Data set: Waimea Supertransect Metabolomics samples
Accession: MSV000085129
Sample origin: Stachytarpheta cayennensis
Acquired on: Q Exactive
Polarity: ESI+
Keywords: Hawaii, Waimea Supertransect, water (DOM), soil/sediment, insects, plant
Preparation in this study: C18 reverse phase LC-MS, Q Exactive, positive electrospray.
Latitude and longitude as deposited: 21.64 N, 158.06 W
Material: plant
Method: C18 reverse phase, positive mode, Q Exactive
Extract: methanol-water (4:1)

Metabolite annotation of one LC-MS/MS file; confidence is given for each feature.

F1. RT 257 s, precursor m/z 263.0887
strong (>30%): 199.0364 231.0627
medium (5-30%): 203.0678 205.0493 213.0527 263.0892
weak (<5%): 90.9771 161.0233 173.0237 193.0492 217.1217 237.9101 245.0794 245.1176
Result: Composition C12H16NaO5+; not identified further. This ion alone may not settle the call. Estimated probability 0.96.
Fragment ions: 203.0678: C10H12NaO3+; 231.0627: C11H12NaO4+; 245.0794: C12H14NaO4+; 263.0892: C12H16NaO5+ precursor

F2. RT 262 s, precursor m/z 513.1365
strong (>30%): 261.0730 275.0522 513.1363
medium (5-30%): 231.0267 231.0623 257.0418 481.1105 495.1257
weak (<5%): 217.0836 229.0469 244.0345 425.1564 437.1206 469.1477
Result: C24H26NaO11+; most likely C24H26O11 as [M+Na]+. No structure assigned. Estimated probability 0.93.
Fragment ions: 217.0836: C11H14NaO3+; 229.0469: C11H10NaO4+; 231.0267: C10H8NaO5+; 231.0623: C11H12NaO4+; 257.0418: C12H10NaO5+; 261.0730: C12H14NaO5+; 275.0522: C12H12NaO6+; 437.1206: C22H22NaO8+; 469.1477: C23H26NaO9+; 481.1105: C23H22NaO10+; 495.1257: C24H24NaO10+; 513.1363: C24H26NaO11+ precursor

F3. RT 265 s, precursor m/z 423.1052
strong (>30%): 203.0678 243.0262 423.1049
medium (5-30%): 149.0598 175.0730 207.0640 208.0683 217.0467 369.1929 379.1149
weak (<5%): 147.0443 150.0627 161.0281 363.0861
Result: C21H20NaO8+; most likely C21H20O8 as [M+Na]+. No structure assigned. Estimated probability 0.94.
Fragment ions: 147.0443: C9H7O2+; 149.0598: C9H9O2+; 175.0730: C9H12NaO2+; 203.0678: C10H12NaO3+; 207.0640: C9H12NaO4+; 217.0467: C10H10NaO4+; 243.0262: C11H8NaO5+; 363.0861: C21H15O6+; 379.1149: C20H20NaO6+; 423.1049: C21H20NaO8+ precursor

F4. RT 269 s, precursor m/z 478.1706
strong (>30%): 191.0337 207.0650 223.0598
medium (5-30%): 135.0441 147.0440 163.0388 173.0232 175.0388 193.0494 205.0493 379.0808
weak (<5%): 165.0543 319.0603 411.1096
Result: C23H28NO10+; most likely C23H24O10 as [M+NH4]+. No structure assigned. Estimated probability 0.98.
Fragment ions: 135.0441: C8H7O2+; 147.0440: C9H7O2+; 163.0388: C9H7O3+; 175.0388: C10H7O3+; 191.0337: C10H7O4+; 193.0494: C10H9O4+; 205.0493: C11H9O4+; 207.0650: C11H11O4+; 223.0598: C11H11O5+

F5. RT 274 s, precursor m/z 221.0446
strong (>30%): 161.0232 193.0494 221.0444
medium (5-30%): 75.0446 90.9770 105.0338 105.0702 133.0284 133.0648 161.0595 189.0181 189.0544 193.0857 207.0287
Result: Composition C11H9O5+; not identified further. Estimated probability 1.00.
Fragment ions: 105.0338: C7H5O+; 105.0702: C8H9+; 133.0284: C8H5O2+; 133.0648: C9H9O+; 161.0232: C9H5O3+; 193.0494: C10H9O4+; 207.0287: C10H7O5+; 221.0444: C11H9O5+ precursor

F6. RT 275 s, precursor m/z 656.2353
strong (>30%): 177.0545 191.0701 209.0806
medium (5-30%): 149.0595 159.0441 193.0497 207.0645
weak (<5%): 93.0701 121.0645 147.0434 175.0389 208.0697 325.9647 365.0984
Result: C33H38NO13+; most likely C33H34O13 as [M+NH4]+. No structure assigned. Estimated probability 0.90.
Fragment ions: 149.0595: C9H9O2+; 159.0441: C10H7O2+; 177.0545: C10H9O3+; 191.0701: C11H11O3+; 193.0497: C10H9O4+; 209.0806: C11H13O4+

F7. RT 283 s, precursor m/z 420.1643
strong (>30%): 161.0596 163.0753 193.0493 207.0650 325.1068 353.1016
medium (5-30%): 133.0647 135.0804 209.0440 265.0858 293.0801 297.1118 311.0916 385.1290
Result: C21H26NO8+; most likely C21H22O8 as [M+NH4]+. No structure assigned. Estimated probability 0.99.
Fragment ions: 133.0647: C9H9O+; 135.0804: C9H11O+; 161.0596: C10H9O2+; 163.0753: C10H11O2+; 193.0493: C10H9O4+; 207.0650: C11H11O4+; 209.0440: C10H9O5+; 297.1118: C18H17O4+; 311.0916: C18H15O5+; 325.1068: C19H17O5+; 353.1016: C20H17O6+; 385.1290: C21H21O7+

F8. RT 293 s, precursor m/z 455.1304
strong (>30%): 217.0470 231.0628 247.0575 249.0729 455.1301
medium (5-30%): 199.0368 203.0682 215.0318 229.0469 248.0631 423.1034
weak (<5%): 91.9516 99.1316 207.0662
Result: C22H24NaO9+; most likely C22H24O9 as [M+Na]+. No structure assigned. Estimated probability 0.97.
Fragment ions: 199.0368: C10H8NaO3+; 203.0682: C10H12NaO3+; 207.0662: C11H11O4+; 215.0318: C10H8NaO4+; 217.0470: C10H10NaO4+; 229.0469: C11H10NaO4+; 231.0628: C11H12NaO4+; 247.0575: C11H12NaO5+; 249.0729: C11H14NaO5+; 455.1301: C22H24NaO9+ precursor

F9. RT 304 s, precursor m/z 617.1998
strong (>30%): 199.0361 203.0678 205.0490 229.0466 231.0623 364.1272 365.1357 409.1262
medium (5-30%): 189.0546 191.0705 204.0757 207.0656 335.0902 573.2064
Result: C32H34NaO11+; most likely C32H34O11 as [M+Na]+. No structure assigned. Estimated probability 0.91.
Fragment ions: 189.0546: C11H9O3+; 191.0705: C11H11O3+; 199.0361: C10H8NaO3+; 203.0678: C10H12NaO3+; 204.0757: C10H13NaO3+•; 205.0490: C11H9O4+; 207.0656: C11H11O4+; 229.0466: C11H10NaO4+; 231.0623: C11H12NaO4+; 335.0902: C18H16NaO5+; 365.1357: C20H22NaO5+; 409.1262: C21H22NaO7+

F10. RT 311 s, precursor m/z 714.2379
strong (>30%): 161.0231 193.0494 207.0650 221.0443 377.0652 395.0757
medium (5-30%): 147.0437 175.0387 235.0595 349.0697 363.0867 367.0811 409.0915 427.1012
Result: C35H40NO15+; most likely C35H36O15 as [M+NH4]+. No structure assigned. Estimated probability 0.90.
Fragment ions: 147.0437: C9H7O2+; 161.0231: C9H5O3+; 175.0387: C10H7O3+; 193.0494: C10H9O4+; 207.0650: C11H11O4+; 221.0443: C11H9O5+; 363.0867: C21H15O6+; 367.0811: C20H15O7+; 377.0652: C21H13O7+; 395.0757: C21H15O8+; 409.0915: C22H17O8+

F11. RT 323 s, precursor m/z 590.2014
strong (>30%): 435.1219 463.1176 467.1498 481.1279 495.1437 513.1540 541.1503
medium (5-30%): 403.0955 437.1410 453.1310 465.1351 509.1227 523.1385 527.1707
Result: C32H32NO10+; most likely C32H28O10 as [M+NH4]+. No structure assigned. Estimated probability 0.91.
Fragment ions: 437.1410: C31H19NO2+•; 463.1176: C29H19O6+; 465.1351: C29H21O6+; 467.1498: C29H23O6+; 481.1279: C29H21O7+; 495.1437: C30H23O7+; 509.1227: C30H21O8+; 513.1540: C30H25O8+; 523.1385: C31H23O8+; 527.1707: C31H27O8+; 541.1503: C31H25O9+

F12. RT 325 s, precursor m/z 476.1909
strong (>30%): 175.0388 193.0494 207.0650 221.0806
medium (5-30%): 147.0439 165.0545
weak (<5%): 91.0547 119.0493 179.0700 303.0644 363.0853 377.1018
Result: Best ion formula, uncertain: C24H30NO9+. Estimated probability 0.53.
Fragment ions: 147.0439: C9H7O2+; 165.0545: C9H9O3+; 175.0388: C10H7O3+; 193.0494: C10H9O4+; 207.0650: C11H11O4+; 221.0806: C12H13O4+

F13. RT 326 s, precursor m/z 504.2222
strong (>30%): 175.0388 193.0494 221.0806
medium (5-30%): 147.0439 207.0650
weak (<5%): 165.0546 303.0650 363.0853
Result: Formula only (level 4): ion C26H34NO9+; adduct uncertain.
Fragment ions: 147.0439: C9H7O2+; 175.0388: C10H7O3+; 193.0494: C10H9O4+; 207.0650: C11H11O4+; 221.0806: C12H13O4+

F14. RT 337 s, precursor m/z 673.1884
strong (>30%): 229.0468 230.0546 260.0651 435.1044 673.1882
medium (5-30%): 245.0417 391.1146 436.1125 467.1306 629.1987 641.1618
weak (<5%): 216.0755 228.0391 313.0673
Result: C34H34NaO13+; most likely C34H34O13 as [M+Na]+. No structure assigned. Likely class: Benzene and substituted derivatives. Estimated probability 0.93.
Fragment ions: 229.0468: C11H10NaO4+; 230.0546: C11H11NaO4+•; 245.0417: C11H10NaO5+; 260.0651: C12H13NaO5+•; 629.1987: C33H34NaO11+; 673.1882: C34H34NaO13+ precursor

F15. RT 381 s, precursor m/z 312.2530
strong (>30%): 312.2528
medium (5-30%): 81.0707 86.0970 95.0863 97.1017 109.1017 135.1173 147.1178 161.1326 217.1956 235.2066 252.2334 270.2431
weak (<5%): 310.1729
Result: Composition C18H34NO3+; not identified further. Estimated probability 0.99.
Fragment ions: 81.0707: C6H9+; 86.0970: C5H12N+; 95.0863: C7H11+; 97.1017: C7H13+; 109.1017: C8H13+; 135.1173: C10H15+; 147.1178: C11H15+; 161.1326: C12H17+; 217.1956: C16H25+; 235.2066: C16H27O+; 252.2334: C16H30NO+; 270.2431: C16H32NO2+; 312.2528: C18H34NO3+ precursor

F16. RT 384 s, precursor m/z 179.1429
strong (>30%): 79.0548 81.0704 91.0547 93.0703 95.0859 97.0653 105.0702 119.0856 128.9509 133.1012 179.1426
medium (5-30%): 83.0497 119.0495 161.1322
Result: Composition C12H19O+; not identified further. Estimated probability 1.00.
Fragment ions: 79.0548: C6H7+; 81.0704: C6H9+; 83.0497: C5H7O+; 91.0547: C7H7+; 93.0703: C7H9+; 95.0859: C7H11+; 97.0653: C6H9O+; 105.0702: C8H9+; 119.0856: C9H11+; 133.1012: C10H13+; 161.1322: C12H17+; 179.1426: C12H19O+ precursor

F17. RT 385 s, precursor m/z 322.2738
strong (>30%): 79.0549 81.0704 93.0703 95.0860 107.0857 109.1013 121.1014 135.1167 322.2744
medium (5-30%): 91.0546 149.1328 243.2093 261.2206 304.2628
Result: Composition C20H36NO2+; not identified further. Estimated probability 1.00.
Fragment ions: 79.0549: C6H7+; 81.0704: C6H9+; 91.0546: C7H7+; 93.0703: C7H9+; 95.0860: C7H11+; 107.0857: C8H11+; 109.1013: C8H13+; 121.1014: C9H13+; 135.1167: C10H15+; 149.1328: C11H17+; 322.2744: C20H36NO2+ precursor

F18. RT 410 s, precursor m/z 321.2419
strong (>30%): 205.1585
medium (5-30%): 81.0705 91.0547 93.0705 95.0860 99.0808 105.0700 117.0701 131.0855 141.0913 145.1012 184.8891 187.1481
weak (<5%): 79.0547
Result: C20H33O3+; most likely C20H32O3 as [M+H]+. No structure assigned. Estimated probability 0.77.
Fragment ions: 79.0547: C6H7+; 81.0705: C6H9+; 91.0547: C7H7+; 93.0705: C7H9+; 95.0860: C7H11+; 99.0808: C6H11O+; 105.0700: C8H9+; 117.0701: C9H9+; 131.0855: C10H11+; 141.0913: C8H13O2+; 145.1012: C11H13+; 187.1481: C14H19+; 205.1585: C14H21O+

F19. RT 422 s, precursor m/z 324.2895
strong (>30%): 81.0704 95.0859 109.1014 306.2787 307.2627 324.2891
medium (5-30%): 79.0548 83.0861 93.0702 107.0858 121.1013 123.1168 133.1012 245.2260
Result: Composition C20H38NO2+; not identified further. Estimated probability 1.00.
Fragment ions: 79.0548: C6H7+; 81.0704: C6H9+; 83.0861: C6H11+; 93.0702: C7H9+; 95.0859: C7H11+; 107.0858: C8H11+; 109.1014: C8H13+; 121.1013: C9H13+; 123.1168: C9H15+; 133.1012: C10H13+; 245.2260: C18H29+; 324.2891: C20H38NO2+ precursor

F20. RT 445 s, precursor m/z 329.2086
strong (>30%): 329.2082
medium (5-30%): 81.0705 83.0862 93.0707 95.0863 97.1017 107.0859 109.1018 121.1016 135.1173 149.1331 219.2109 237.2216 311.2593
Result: Composition C19H30NaO3+; not identified further. This ion alone may not settle the call. Estimated probability 0.98.
Fragment ions: 81.0705: C6H9+; 83.0862: C6H11+; 93.0707: C7H9+; 95.0863: C7H11+; 97.1017: C7H13+; 107.0859: C8H11+; 109.1018: C8H13+; 121.1016: C9H13+; 135.1173: C10H15+; 149.1331: C11H17+; 219.2109: C16H27+; 237.2216: C16H29O+; 329.2082: C19H30NaO3+ precursor
